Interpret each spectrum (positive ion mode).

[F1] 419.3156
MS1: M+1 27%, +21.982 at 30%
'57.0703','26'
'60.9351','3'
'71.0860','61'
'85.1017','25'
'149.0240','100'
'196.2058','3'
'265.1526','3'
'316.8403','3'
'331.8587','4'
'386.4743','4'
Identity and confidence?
Main product ions: 149.0240 C8H5O3+, 85.1017 C6H13+, 71.0860 C5H11+, 57.0703 C4H9+. Ion C26H43O4+; neutral C26H42O4, RDBE 6; structure open. Observed at 720 s. CE 35.

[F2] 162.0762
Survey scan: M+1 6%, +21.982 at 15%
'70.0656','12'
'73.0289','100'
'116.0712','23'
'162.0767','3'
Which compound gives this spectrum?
Peaks explained: 116.0712 C5H10NO2+, 73.0289 C3H5O2+, 70.0656 C4H8N+. Ion formula C6H12NO4+; adduct and structure open. (p = 0.99). Observed at 723 s. CE 35.

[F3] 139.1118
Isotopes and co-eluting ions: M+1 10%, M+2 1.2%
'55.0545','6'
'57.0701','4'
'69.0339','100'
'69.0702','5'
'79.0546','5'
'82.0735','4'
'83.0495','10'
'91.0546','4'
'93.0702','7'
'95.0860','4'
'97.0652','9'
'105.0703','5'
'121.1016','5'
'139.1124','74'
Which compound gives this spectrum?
Fragment formulas: 83.0495 C5H7O+, 69.0339 C4H5O+. [M+H]+ of Isophorone (C9H14O); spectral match. CC1=CC(=O)CC(C)(C)C1. Belongs to Organic oxygen compounds > Organooxygen compounds. Observed at 720 s. CE 35.

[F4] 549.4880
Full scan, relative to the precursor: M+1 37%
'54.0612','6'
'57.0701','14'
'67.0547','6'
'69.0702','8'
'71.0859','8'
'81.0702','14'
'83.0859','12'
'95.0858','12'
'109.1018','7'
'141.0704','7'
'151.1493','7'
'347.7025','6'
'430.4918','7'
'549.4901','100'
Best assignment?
Fragments: 95.0858 C7H11+, 83.0859 C6H11+, 81.0702 C6H9+, 71.0859 C5H11+, 69.0702 C5H9+, 57.0701 C4H9+. Tentative composition C35H65O4+. (p = 0.74). Observed at 724 s. CE 35.

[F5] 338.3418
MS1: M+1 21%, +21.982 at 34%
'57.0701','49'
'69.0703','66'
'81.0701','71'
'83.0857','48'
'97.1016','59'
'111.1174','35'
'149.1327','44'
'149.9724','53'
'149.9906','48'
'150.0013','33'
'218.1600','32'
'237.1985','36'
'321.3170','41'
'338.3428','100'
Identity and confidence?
Assigned ions: 97.1016 C7H13+, 81.0701 C6H9+, 69.0703 C5H9+, 57.0701 C4H9+. Ion formula C22H44NO+; adduct and structure open. (p = 0.96). Observed at 719 s. CE 35.

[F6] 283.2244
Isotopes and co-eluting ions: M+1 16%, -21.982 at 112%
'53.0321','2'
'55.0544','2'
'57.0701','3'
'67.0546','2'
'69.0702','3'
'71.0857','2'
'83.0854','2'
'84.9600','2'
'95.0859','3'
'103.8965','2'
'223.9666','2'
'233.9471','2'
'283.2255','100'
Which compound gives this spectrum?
Ion C15H32NaO3+, likely [M+Na]+ of C15H32O3; structure open. Likely class: Organooxygen compounds. Another ion of the same compound would help confirm this. (p = 0.90). Observed at 732 s. CE 35.

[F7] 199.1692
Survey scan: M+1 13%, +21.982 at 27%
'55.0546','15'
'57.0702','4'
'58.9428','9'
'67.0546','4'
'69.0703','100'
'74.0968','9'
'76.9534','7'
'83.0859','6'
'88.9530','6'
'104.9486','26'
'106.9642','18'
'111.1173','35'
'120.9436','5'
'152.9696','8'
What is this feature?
Assigned ions: 111.1173 C8H15+, 83.0859 C6H11+, 69.0703 C5H9+, 57.0702 C4H9+, 55.0546 C4H7+. Ion formula C12H23O2+; adduct and structure open. (p = 1.00). Observed at 731 s. CE 35.

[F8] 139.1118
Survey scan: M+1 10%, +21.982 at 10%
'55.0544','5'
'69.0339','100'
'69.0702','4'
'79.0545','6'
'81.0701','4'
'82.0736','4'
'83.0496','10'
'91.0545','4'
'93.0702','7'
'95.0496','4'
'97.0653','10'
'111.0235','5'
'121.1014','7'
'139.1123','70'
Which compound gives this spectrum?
Putatively Isophorone (C9H14O, [M+H]+): CC1=CC(=O)CC(C)(C)C1. Class: Organic oxygen compounds / Organooxygen compounds. Observed at 730 s. CE 35.

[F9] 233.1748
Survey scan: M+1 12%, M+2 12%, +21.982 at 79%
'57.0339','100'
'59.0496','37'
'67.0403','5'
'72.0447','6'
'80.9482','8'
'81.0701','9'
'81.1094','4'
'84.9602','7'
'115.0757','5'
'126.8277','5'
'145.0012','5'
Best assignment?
Fragments: 115.0757 C6H11O2+, 81.0701 C6H9+, 59.0496 C3H7O+, 57.0339 C3H5O+. Ion formula C12H25O4+; adduct and structure open. (p = 0.98). Observed at 725 s. CE 35.
Structure candidates, most likely first: 5% C=CCOCC(C)OCC(C)OCC(C)O as [M+H]+; 5% Tetrapropylene glycol, CC(O)COC(C)COC(C)COC(C)CO as [M+H-H2O]+; 90% none of these

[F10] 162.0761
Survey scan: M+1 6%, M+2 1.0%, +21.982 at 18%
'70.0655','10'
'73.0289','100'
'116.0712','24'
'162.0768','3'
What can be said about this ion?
Fragment formulas: 116.0712 C5H10NO2+, 73.0289 C3H5O2+, 70.0655 C4H8N+. Ion formula C6H12NO4+; adduct and structure open. (p = 0.99). Observed at 729 s. CE 35.

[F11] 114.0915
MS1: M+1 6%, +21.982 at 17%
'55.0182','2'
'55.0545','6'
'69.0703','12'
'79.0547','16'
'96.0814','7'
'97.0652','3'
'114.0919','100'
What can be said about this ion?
Fragments: 97.0652 C6H9O+, 96.0814 C6H10N+, 79.0547 C6H7+, 69.0703 C5H9+, 55.0545 C4H7+, 55.0182 C3H3O+. Ion formula C6H12NO+; adduct and structure open. (p = 1.00). Observed at 723 s. CE 35.

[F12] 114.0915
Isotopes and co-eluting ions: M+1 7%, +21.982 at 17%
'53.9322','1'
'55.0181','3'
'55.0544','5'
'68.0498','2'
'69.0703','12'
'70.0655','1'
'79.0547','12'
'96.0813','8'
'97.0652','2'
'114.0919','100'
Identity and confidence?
Main product ions: 97.0652 C6H9O+, 96.0813 C6H10N+, 79.0547 C6H7+, 69.0703 C5H9+, 55.0544 C4H7+, 55.0181 C3H3O+. Ion formula C6H12NO+; adduct and structure open. (p = 1.00). Observed at 728 s. CE 35.

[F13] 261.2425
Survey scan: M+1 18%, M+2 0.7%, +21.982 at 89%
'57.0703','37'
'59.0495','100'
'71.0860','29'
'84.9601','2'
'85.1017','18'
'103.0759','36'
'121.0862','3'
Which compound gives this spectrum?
Fragments: 103.0759 C5H11O2+, 71.0860 C5H11+, 59.0495 C3H7O+, 57.0703 C4H9+. Ion C15H33O3+, likely [M+H]+ of C15H32O3; structure open. Likely class: Organooxygen compounds. (p = 0.97). Observed at 729 s. CE 35.
Structure candidates for C15H32O3 [M+H]+, most likely first: 45% 1-[2-(2-methoxyethoxy)ethoxy]decane, CCCCCCCCCCOCCOCCOC; 55% none of these

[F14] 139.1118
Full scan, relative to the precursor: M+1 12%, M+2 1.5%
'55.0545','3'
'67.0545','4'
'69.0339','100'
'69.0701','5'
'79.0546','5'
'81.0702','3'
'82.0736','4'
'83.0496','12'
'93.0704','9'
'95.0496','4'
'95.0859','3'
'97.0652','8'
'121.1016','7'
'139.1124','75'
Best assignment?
Fragments: 97.0652 C6H9O+, 93.0704 C7H9+, 83.0496 C5H7O+, 69.0339 C4H5O+. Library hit: Isophorone; C9H14O; [M+H]+; CC1=CC(=O)CC(C)(C)C1. Class: Organic oxygen compounds > Organooxygen compounds. Observed at 725 s. CE 35.

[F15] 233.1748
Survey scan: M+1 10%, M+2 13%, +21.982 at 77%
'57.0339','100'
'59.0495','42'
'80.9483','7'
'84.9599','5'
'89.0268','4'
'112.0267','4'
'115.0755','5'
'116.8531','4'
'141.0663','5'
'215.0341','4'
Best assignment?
Main product ions: 115.0755 C6H11O2+, 59.0495 C3H7O+, 57.0339 C3H5O+. Ion formula C12H25O4+; adduct and structure open. (p = 0.98). Observed at 721 s. CE 35.
Structure candidates, most likely first: 5% C=CCOCC(C)OCC(C)OCC(C)O as [M+H]+; 5% Tetrapropylene glycol, CC(O)COC(C)COC(C)COC(C)CO as [M+H-H2O]+; 90% none of these

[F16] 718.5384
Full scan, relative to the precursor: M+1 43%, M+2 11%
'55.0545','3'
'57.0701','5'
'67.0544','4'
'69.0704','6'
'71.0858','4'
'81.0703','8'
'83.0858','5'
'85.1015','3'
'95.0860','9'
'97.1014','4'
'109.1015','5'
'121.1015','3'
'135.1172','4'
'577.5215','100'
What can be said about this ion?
Peaks explained: 577.5215 C37H69O4+, 109.1015 C8H13+, 95.0860 C7H11+, 81.0703 C6H9+, 69.0704 C5H9+, 57.0701 C4H9+. [M+H]+ of PE 34:1, C39H76NO8P (rule-based lipid annotation). Sum composition; the individual chains are not resolved. Observed at 722 s. CE 35.

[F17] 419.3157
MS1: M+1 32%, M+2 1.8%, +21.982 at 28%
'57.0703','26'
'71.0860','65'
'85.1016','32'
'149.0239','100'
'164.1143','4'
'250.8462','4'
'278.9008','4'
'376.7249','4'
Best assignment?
Main product ions: 149.0239 C8H5O3+, 85.1016 C6H13+, 71.0860 C5H11+, 57.0703 C4H9+. C26H43O4+ fits the precursor and fragments; [M+H]+ of C26H42O4. Structure not assigned. Observed at 725 s. CE 35.

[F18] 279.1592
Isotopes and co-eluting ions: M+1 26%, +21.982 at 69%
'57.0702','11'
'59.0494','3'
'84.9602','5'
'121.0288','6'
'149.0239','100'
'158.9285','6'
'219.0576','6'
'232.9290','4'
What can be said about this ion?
Main product ions: 149.0239 C8H5O3+, 121.0288 C7H5O2+, 57.0702 C4H9+. [M+H]+ of Dibutyl phthalate (C16H22O4); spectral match. CCCCOC(=O)c1ccccc1C(=O)OCCCC Ambiguous: O=C1CCC2(CC1)OOC1(O2)C2CC3CC(C2)CC1C3 fits too. Compound class: Benzene and substituted derivatives. Observed at 722 s. CE 35.

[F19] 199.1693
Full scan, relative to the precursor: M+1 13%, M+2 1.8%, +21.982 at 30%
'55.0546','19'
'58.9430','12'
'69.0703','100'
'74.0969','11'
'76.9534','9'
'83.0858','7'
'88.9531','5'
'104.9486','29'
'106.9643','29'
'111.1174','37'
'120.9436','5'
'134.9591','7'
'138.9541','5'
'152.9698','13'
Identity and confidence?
Main product ions: 111.1174 C8H15+, 83.0858 C6H11+, 69.0703 C5H9+, 55.0546 C4H7+. Ion formula C12H23O2+; adduct and structure open. (p = 1.00). Observed at 725 s. CE 35.

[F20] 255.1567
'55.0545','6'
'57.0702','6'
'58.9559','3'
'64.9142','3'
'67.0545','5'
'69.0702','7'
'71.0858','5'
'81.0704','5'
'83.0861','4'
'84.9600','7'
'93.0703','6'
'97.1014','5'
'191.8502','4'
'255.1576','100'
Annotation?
Ion formula C12H24NaO4+; adduct and structure open. Another ion of the same compound would help confirm this. (p = 0.96). Observed at 733 s. CE 35.

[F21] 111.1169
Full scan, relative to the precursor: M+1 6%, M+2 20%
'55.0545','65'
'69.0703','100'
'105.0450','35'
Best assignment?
Fragment formulas: 69.0703 C5H9+, 55.0545 C4H7+. Ion formula C8H15+; adduct and structure open. (p = 1.00). Observed at 728 s. CE 35.

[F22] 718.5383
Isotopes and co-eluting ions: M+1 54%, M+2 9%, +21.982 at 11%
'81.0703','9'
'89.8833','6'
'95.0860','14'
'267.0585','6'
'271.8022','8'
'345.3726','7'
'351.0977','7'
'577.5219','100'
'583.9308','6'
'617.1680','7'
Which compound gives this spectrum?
Main product ions: 577.5219 C37H69O4+, 95.0860 C7H11+, 81.0703 C6H9+. [M+H]+ of PE 34:1, C39H76NO8P (rule-based lipid annotation). Observed at 728 s. CE 35.

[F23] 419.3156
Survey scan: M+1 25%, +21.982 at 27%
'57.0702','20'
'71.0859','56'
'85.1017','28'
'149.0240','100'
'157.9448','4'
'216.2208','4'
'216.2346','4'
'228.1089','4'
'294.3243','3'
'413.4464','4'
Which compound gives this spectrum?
Fragment formulas: 149.0240 C8H5O3+, 85.1017 C6H13+, 71.0859 C5H11+, 57.0702 C4H9+. Best formula C26H42O4 as [M+H]+; not identified further. Observed at 731 s. CE 35.

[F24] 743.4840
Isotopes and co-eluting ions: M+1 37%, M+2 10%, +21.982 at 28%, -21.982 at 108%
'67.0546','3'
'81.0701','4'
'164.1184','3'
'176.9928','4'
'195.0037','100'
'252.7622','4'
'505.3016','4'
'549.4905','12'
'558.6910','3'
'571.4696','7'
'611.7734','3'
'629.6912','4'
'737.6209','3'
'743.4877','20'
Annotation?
Main product ions: 549.4905 C35H65O4+, 195.0037 C3H9NaO6P+. Ion C38H73NaO10P+, likely [M+Na]+ of C38H73O10P; structure open. Likely class: Glycerophospholipids. (p = 0.95). Observed at 722 s. CE 35.

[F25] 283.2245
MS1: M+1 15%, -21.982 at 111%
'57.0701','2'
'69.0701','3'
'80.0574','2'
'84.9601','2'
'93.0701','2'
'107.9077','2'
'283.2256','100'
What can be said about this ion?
Ion C15H32NaO3+, likely [M+Na]+ of C15H32O3; structure open. Likely class: Organooxygen compounds. Another ion of the same compound would help confirm this. (p = 0.90). Observed at 722 s. CE 35.

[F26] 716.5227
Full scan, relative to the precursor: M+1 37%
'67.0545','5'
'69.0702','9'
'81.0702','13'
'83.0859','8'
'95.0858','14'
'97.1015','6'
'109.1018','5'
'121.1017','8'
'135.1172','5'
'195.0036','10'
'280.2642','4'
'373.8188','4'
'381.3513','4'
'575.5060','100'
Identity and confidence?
Fragments are those of a phosphatidylethanolamine. Mass fits PE 34:2, C39H74NO8P, as [M+H]+. Observed at 719 s. CE 35.

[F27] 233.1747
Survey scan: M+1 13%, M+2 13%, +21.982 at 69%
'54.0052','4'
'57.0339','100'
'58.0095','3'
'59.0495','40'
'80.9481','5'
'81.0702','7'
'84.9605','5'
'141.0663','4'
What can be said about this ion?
Peaks explained: 81.0702 C6H9+, 59.0495 C3H7O+, 57.0339 C3H5O+. Ion formula C12H25O4+; adduct and structure open. (p = 0.98). Observed at 731 s. CE 35.
Structure candidates, most likely first: 5% C=CCOCC(C)OCC(C)OCC(C)O as [M+H]+; 5% Tetrapropylene glycol, CC(O)COC(C)COC(C)COC(C)CO as [M+H-H2O]+; 90% none of these

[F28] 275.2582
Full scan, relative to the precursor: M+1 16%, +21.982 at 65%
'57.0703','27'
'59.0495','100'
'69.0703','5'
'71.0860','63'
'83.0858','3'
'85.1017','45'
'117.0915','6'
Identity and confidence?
Assigned ions: 117.0915 C6H13O2+, 85.1017 C6H13+, 71.0860 C5H11+, 69.0703 C5H9+, 59.0495 C3H7O+, 57.0703 C4H9+. Ion C16H35O3+, likely [M+H]+ of C16H34O3; structure open. (p = 0.99). Observed at 725 s. CE 35.
Structure candidates for C16H34O3 [M+H]+, most likely first: 11% 1-(1-decoxypropan-2-yloxy)propan-2-ol, CCCCCCCCCCOCC(C)OCC(C)O; 8% CC(C)CCCC(C)CCOCC(C)OCC(C)O (in silico); 81% none of these

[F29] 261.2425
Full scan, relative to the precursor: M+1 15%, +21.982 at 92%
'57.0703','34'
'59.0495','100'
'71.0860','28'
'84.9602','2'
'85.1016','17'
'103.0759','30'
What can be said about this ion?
Assigned ions: 103.0759 C5H11O2+, 59.0495 C3H7O+, 57.0703 C4H9+. Ion C15H33O3+, likely [M+H]+ of C15H32O3; structure open. Likely class: Organooxygen compounds. (p = 0.97). Observed at 724 s. CE 35.
Structure candidates for C15H32O3 [M+H]+, most likely first: 45% 1-[2-(2-methoxyethoxy)ethoxy]decane, CCCCCCCCCCOCCOCCOC; 55% none of these

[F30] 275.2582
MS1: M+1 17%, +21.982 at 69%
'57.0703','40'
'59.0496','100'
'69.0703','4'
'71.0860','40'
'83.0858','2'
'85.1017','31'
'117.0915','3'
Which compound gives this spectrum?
Assigned ions: 71.0860 C5H11+, 59.0496 C3H7O+, 57.0703 C4H9+. Ion C16H35O3+, likely [M+H]+ of C16H34O3; structure open. (p = 0.99). Observed at 720 s. CE 35.
Structure candidates for C16H34O3 [M+H]+, most likely first: 11% 1-(1-decoxypropan-2-yloxy)propan-2-ol, CCCCCCCCCCOCC(C)OCC(C)O; 8% CC(C)CCCC(C)CCOCC(C)OCC(C)O (in silico); 81% none of these

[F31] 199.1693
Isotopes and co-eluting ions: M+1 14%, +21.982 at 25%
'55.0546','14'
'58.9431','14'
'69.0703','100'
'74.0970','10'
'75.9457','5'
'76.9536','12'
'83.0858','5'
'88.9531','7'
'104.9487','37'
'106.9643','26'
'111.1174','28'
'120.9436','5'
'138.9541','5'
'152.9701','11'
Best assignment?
Ion formula C12H23O2+; adduct and structure open. (p = 1.00). Observed at 720 s. CE 35.

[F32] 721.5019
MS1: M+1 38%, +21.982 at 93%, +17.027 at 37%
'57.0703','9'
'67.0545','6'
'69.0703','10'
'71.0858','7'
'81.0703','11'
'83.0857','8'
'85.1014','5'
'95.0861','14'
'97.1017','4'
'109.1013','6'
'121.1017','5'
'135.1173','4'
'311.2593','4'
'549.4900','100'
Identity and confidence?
Peaks explained: 549.4900 C35H65O4+, 95.0861 C7H11+, 83.0857 C6H11+, 81.0703 C6H9+, 69.0703 C5H9+, 57.0703 C4H9+. Ion C38H74O10P+, likely [M+H]+ of C38H73O10P; structure open. Likely class: Glycerophospholipids. (p = 0.96). Observed at 722 s. CE 35.

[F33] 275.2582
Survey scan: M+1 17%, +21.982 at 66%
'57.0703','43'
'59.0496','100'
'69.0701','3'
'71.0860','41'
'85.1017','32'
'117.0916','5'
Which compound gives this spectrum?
Fragment formulas: 85.1017 C6H13+, 71.0860 C5H11+, 59.0496 C3H7O+, 57.0703 C4H9+. Ion C16H35O3+, likely [M+H]+ of C16H34O3; structure open. (p = 0.99). Observed at 730 s. CE 35.
Structure candidates for C16H34O3 [M+H]+, most likely first: 11% 1-(1-decoxypropan-2-yloxy)propan-2-ol, CCCCCCCCCCOCC(C)OCC(C)O; 8% CC(C)CCCC(C)CCOCC(C)OCC(C)O (in silico); 81% none of these

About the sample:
Source: Vibrio cholerae
MS platform: Thermo Fusion Orbitrap
Method: rp pos
Material: bacterial cells
Strain: N16961 background
Sample: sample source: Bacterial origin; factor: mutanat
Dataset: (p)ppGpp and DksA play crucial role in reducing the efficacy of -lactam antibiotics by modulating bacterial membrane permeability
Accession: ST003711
